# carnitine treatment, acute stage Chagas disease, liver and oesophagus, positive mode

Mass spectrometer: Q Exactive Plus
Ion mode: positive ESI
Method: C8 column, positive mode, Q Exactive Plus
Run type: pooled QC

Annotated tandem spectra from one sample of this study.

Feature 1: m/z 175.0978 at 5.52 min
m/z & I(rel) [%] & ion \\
68.050 & 13 & C4H6N+ (C5H5N3 lost) \\
82.053 & 27 &  \\
83.061 & 16 & C4H7N2+ (C5H4N2 lost) \\
86.097 & 39 &  \\
91.055 & 17 & C7H7+ (C2H4N4 lost) \\
93.045 & 29 & C5H5N2+ (C4H6N2 lost) \\
95.061 & 28 & C5H7N2+ (C4H4N2 lost) \\
100.112 & 21 &  \\
105.070 & 17 &  \\
107.061 & 14 & C6H7N2+ (C3H4N2 lost) \\
111.056 & 20 &  \\
128.107 & 14 &  \\
128.144 & 14 &  \\
133.064 & 13 & C7H7N3+• \\
134.071 & 72 & C7H8N3+ (C2H3N lost) \\
135.067 & 28 & C6H7N4+ (C3H4 lost) \\
135.079 & 64 & C7H9N3+• \\
136.074 & 18 & C6H8N4+• \\
136.087 & 13 & C7H10N3+ (C2HN lost) \\
148.087 & 28 & C8H10N3+ (HCN lost) \\
173.082 & 15 &  \\
175.098 & 100 & C9H11N4+ (precursor) \\
Assignment: Composition C9H11N4+; not identified further. Estimated probability 0.99.

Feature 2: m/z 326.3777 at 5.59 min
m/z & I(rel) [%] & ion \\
55.055 & 1 & C4H7+ \\
57.071 & 7 & C4H9+ \\
58.066 & 5 & C3H8N+ \\
70.978 & 1 &  \\
70.982 & 1 &  \\
71.086 & 2 & C5H11+ \\
72.081 & 2 & C4H10N+ \\
81.070 & 1 &  \\
85.102 & 1 & C6H13+ \\
90.977 & 1 &  \\
93.070 & 1 &  \\
95.086 & 1 &  \\
109.101 & 1 &  \\
184.206 & 1 & C12H26N+ (C10H22 lost) \\
186.221 & 15 & C12H28N+ (C10H20 lost) \\
187.225 & 2 &  \\
293.210 & 3 &  \\
326.377 & 100 & C22H48N+ (precursor) \\
Assignment: Didecyl-dimethylammonium, CCCCCCCCCC[N+](C)(C)CCCCCCCCCC or a close isomer (C22H48N, [M]+). Estimated probability 0.94.
Ranked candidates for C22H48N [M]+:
  Didecyl-dimethylammonium, CCCCCCCCCC[N+](C)(C)CCCCCCCCCC 94%
  not listed 6%

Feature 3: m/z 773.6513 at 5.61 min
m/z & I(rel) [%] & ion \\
57.071 & 3 &  \\
60.081 & 5 & C3H10N+ \\
67.055 & 3 &  \\
71.073 & 4 &  \\
81.070 & 3 &  \\
86.097 & 31 & C5H12N+ \\
95.086 & 4 &  \\
98.984 & 4 &  \\
125.000 & 22 & C2H6O4P+ \\
184.073 & 100 & C5H15NO4P+ \\
185.077 & 6 &  \\
195.003 & 6 &  \\
Assignment: Lipid: SM 39:1;O2 (C44H89N2O6P, [M+H]+). Only the total of carbons and double bonds is known.

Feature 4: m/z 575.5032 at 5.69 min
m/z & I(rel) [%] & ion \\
55.055 & 30 & C4H7+ \\
57.071 & 56 & C4H9+ \\
67.055 & 83 & C5H7+ \\
69.070 & 29 & C5H9+ \\
71.086 & 34 & C5H11+ \\
79.055 & 21 & C6H7+ \\
81.070 & 85 & C6H9+ \\
83.086 & 21 & C6H11+ \\
85.102 & 19 & C6H13+ \\
91.054 & 13 & C7H7+ \\
93.070 & 20 & C7H9+ \\
95.086 & 78 & C7H11+ \\
97.101 & 13 & C7H13+ \\
105.070 & 7 & C8H9+ \\
107.086 & 10 & C8H11+ \\
109.101 & 30 & C8H13+ \\
121.101 & 7 & C9H13+ \\
123.117 & 15 & C9H15+ \\
239.237 & 12 & C16H31O+ \\
263.237 & 7 & C18H31O+ \\
264.267 & 8 &  \\
575.503 & 100 & C37H67O4+ (precursor) \\
Assignment: C37H67O4+; most likely C37H68O5 as [M+H-H2O]+. No structure assigned. Estimated probability 0.94.

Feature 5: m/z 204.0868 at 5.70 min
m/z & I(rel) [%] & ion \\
60.045 & 100 & C2H6NO+ (C6H8O4 lost) \\
81.034 & 13 & C5H5O+ (C3H9NO4 lost) \\
84.045 & 38 & C4H6NO+ (C4H8O4 lost) \\
85.029 & 10 & C4H5O2+ (C4H9NO3 lost) \\
86.097 & 14 & C5H12N+ (C3H2O5 lost) \\
91.055 & 26 & C7H7+ (CH7NO5 lost) \\
93.070 & 12 & C7H9+ (CH5NO5 lost) \\
96.045 & 12 & C5H6NO+ (C3H8O4 lost) \\
97.029 & 10 & C5H5O2+ (C3H9NO3 lost) \\
98.060 & 17 & C5H8NO+ (C3H6O4 lost) \\
105.070 & 20 &  \\
107.061 & 11 &  \\
112.967 & 16 &  \\
116.053 & 10 &  \\
124.087 & 13 &  \\
126.055 & 41 & C6H8NO2+ (C2H6O3 lost) \\
131.085 & 13 &  \\
138.055 & 32 & C7H8NO2+ (CH6O3 lost) \\
144.065 & 31 & C6H10NO3+ (C2H4O2 lost) \\
148.087 & 17 &  \\
202.108 & 10 &  \\
204.086 & 22 & C8H14NO5+ (precursor) \\
Assignment: Composition C8H14NO5+; not identified further. Estimated probability 0.99.

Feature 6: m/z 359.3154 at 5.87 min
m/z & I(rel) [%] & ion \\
55.055 & 51 & C4H7+ \\
57.071 & 76 & C4H9+ \\
67.055 & 47 & C5H7+ \\
69.071 & 47 & C5H9+ \\
70.032 & 37 &  \\
71.086 & 48 & C5H11+ \\
79.055 & 36 & C6H7+ \\
81.070 & 75 & C6H9+ \\
83.086 & 48 & C6H11+ \\
85.102 & 37 & C6H13+ \\
91.055 & 28 & C7H7+ \\
93.070 & 27 & C7H9+ \\
95.086 & 100 & C7H11+ \\
97.102 & 39 & C7H13+ \\
105.070 & 13 & C8H9+ \\
107.086 & 26 & C8H11+ \\
109.101 & 33 & C8H13+ \\
121.101 & 11 & C9H13+ \\
268.891 & 30 &  \\
270.890 & 11 &  \\
306.907 & 11 &  \\
341.303 & 47 &  \\
Assignment: C21H43O4+; most likely C21H42O4 as [M+H]+. No structure assigned. Estimated probability 1.00.

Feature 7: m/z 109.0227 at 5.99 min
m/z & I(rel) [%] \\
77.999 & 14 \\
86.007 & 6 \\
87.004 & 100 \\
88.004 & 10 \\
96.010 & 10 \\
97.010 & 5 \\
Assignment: Not annotated.

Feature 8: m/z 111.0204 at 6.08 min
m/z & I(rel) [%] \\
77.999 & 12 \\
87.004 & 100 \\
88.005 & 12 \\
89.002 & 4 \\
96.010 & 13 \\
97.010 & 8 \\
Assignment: Unassigned.
